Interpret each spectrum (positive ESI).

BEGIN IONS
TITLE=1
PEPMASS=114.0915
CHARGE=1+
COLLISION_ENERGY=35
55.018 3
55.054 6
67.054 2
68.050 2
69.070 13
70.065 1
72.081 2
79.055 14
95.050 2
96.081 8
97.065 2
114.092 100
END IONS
Composition C6H12NO+; not identified further. Confidence 1.00. Observed at 783 s.
Annotated peaks: 114.092 precursor | 97.065 C6H9O+ (NH3 lost) | 96.081 C6H10N+ (H2O lost) | 79.055 C6H7+ (H2O + NH3 lost) | 72.081 C4H10N+ (C2H2O lost) | 70.065 C4H8N+ (C2H4O lost) | 69.070 C5H9+ (CH3NO lost) | 68.050 C4H6N+ (C2H6O lost) | 67.054 C5H7+ (CH5NO lost) | 55.054 C4H7+ (C2H5NO lost) | 55.018 C3H3O+ (C3H9N lost)

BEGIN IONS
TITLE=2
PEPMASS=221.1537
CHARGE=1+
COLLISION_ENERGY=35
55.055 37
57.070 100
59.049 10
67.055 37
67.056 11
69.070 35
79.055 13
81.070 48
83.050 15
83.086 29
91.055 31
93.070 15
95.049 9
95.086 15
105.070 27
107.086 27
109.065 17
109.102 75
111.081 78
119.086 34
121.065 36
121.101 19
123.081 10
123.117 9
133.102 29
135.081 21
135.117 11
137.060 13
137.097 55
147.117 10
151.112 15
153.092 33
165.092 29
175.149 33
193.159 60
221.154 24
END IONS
Composition C14H21O2+; not identified further. Confidence 1.00. Observed at 785 s.
Annotated peaks: 221.154 precursor | 193.159 C13H21O+ (CO lost) | 175.149 C13H19+ (CH2O2 lost) | 165.092 C10H13O2+ (C4H8 lost) | 153.092 C9H13O2+ (C5H8 lost) | 151.112 C10H15O+ (C4H6O lost) | 147.117 C11H15+ (C3H6O2 lost) | 137.097 C9H13O+ (C5H8O lost) | 137.060 C8H9O2+ (C6H12 lost) | 135.117 C10H15+ (C4H6O2 lost) | 135.081 C9H11O+ (C5H10O lost) | 133.102 C10H13+ (C4H8O2 lost) | 123.117 C9H15+ (C5H6O2 lost) | 123.081 C8H11O+ (C6H10O lost) | 121.101 C9H13+ | 121.065 C8H9O+ | 119.086 C9H11+ | 111.081 C7H11O+ | 109.102 C8H13+ | 109.065 C7H9O+ | 107.086 C8H11+ | 105.070 C8H9+ | 95.086 C7H11+ | 95.049 C6H7O+ | 93.070 C7H9+ | 91.055 C7H7+ | 83.086 C6H11+ | 83.050 C5H7O+ | 81.070 C6H9+ | 79.055 C6H7+ | 69.070 C5H9+ | 67.055 C5H7+ | 59.049 C3H7O+ | 57.070 C4H9+ | 55.055 C4H7+

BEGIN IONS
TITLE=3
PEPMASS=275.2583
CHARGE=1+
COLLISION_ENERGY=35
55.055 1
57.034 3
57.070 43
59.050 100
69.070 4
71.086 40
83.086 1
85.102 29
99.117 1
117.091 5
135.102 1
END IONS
Ion C16H35O3+, likely [M+H]+ of C16H34O3; structure open. Confidence 0.99. Observed at 788 s.
Annotated peaks: 117.091 C6H13O2+ | 85.102 C6H13+ | 71.086 C5H11+ | 59.050 C3H7O+ | 57.070 C4H9+
Structure candidates for C16H34O3 [M+H]+, most likely first: 1-(1-decoxypropan-2-yloxy)propan-2-ol, CCCCCCCCCCOCC(C)OCC(C)O 0.11 | CC(C)CCCC(C)CCOCC(C)OCC(C)O (in silico) 0.08 | none of these 0.81

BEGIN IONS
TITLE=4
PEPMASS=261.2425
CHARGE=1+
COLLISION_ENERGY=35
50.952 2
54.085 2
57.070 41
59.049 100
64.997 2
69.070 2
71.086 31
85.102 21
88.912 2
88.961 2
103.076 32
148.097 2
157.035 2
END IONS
Ion C15H33O3+, likely [M+H]+ of C15H32O3; structure open. Class: Organooxygen compounds. Confidence 0.97. Observed at 790 s.
Annotated peaks: 103.076 C5H11O2+ | 85.102 C6H13+ | 71.086 C5H11+ | 59.049 C3H7O+ | 57.070 C4H9+
Structure candidates for C15H32O3 [M+H]+, most likely first: 1-[2-(2-methoxyethoxy)ethoxy]decane, CCCCCCCCCCOCCOCCOC 0.45 | none of these 0.55

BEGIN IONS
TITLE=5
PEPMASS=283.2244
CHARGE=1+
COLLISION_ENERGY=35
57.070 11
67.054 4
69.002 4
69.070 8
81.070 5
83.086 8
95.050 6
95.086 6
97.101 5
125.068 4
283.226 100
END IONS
Ion C15H32NaO3+, likely [M+Na]+ of C15H32O3; structure open. Class: Organooxygen compounds. This ion alone may not settle the call. Confidence 0.90. Observed at 785 s.
Annotated peaks: 283.226 precursor | 97.101 C7H13+ | 95.086 C7H11+ | 83.086 C6H11+ | 81.070 C6H9+ | 69.070 C5H9+ | 67.054 C5H7+ | 57.070 C4H9+

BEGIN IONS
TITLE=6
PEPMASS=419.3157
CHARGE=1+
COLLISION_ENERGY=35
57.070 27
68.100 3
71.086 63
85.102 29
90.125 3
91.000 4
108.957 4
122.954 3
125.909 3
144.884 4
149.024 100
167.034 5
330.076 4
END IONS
Best formula C26H42O4 as [M+H]+; not identified further. Observed at 785 s.
Annotated peaks: 167.034 C8H7O4+ | 149.024 C8H5O3+ | 85.102 C6H13+ | 71.086 C5H11+ | 57.070 C4H9+

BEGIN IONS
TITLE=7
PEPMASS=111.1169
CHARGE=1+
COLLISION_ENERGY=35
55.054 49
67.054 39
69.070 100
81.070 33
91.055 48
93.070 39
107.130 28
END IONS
Composition C8H15+; not identified further. Confidence 1.00. Observed at 786 s.
Annotated peaks: 81.070 C6H9+ (C2H6 lost) | 69.070 C5H9+ (C3H6 lost) | 67.054 C5H7+ (C3H8 lost) | 55.054 C4H7+ (C4H8 lost)

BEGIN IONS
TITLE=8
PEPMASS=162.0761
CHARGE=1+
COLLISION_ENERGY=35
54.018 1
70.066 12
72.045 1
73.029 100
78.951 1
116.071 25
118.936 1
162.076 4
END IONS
Composition C6H12NO4+; not identified further. Confidence 0.99. Observed at 783 s.
Annotated peaks: 162.076 precursor | 116.071 C5H10NO2+ (CH2O2 lost) | 73.029 C3H5O2+ (C3H7NO2 lost) | 70.066 C4H8N+ (C2H4O4 lost)

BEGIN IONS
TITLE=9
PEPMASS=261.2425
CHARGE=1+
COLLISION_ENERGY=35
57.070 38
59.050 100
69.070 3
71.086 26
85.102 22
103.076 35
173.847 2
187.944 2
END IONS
Ion C15H33O3+, likely [M+H]+ of C15H32O3; structure open. Confidence 0.97. Observed at 785 s.
Annotated peaks: 103.076 C5H11O2+ | 85.102 C6H13+ | 71.086 C5H11+ | 59.050 C3H7O+ | 57.070 C4H9+
Structure candidates for C15H32O3 [M+H]+, most likely first: 1-[2-(2-methoxyethoxy)ethoxy]decane, CCCCCCCCCCOCCOCCOC 0.45 | none of these 0.55

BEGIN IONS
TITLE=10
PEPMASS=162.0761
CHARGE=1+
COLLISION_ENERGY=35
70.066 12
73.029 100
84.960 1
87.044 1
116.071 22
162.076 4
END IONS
Composition C6H12NO4+; not identified further. Confidence 0.99. Observed at 789 s.
Annotated peaks: 162.076 precursor | 116.071 C5H10NO2+ (CH2O2 lost) | 73.029 C3H5O2+ (C3H7NO2 lost) | 70.066 C4H8N+ (C2H4O4 lost)

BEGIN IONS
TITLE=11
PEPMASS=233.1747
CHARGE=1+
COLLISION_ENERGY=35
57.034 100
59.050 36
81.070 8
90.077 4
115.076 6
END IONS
Composition C12H25O4+; not identified further. Confidence 0.98. Observed at 787 s.
Annotated peaks: 115.076 C6H11O2+ | 81.070 C6H9+ | 59.050 C3H7O+ | 57.034 C3H5O+
Structure candidates, most likely first: C=CCOCC(C)OCC(C)OCC(C)O as [M+H]+ 0.05 | Tetrapropylene glycol, CC(O)COC(C)COC(C)COC(C)CO as [M+H-H2O]+ 0.05 | none of these 0.90

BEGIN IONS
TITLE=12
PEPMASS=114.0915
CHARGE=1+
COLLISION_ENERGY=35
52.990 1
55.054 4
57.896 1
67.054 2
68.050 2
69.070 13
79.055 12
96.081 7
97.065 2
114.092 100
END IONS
Composition C6H12NO+; not identified further. Confidence 1.00. Observed at 788 s.
Annotated peaks: 114.092 precursor | 97.065 C6H9O+ (NH3 lost) | 96.081 C6H10N+ (H2O lost) | 79.055 C6H7+ (H2O + NH3 lost) | 69.070 C5H9+ (CH3NO lost) | 68.050 C4H6N+ (C2H6O lost) | 67.054 C5H7+ (CH5NO lost) | 55.054 C4H7+ (C2H5NO lost)

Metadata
Sample origin: Vibrio cholerae
Acquired on: Thermo Fusion Orbitrap
Strain: N16961 background
Method: rp pos
Material: bacterial cells
Sample: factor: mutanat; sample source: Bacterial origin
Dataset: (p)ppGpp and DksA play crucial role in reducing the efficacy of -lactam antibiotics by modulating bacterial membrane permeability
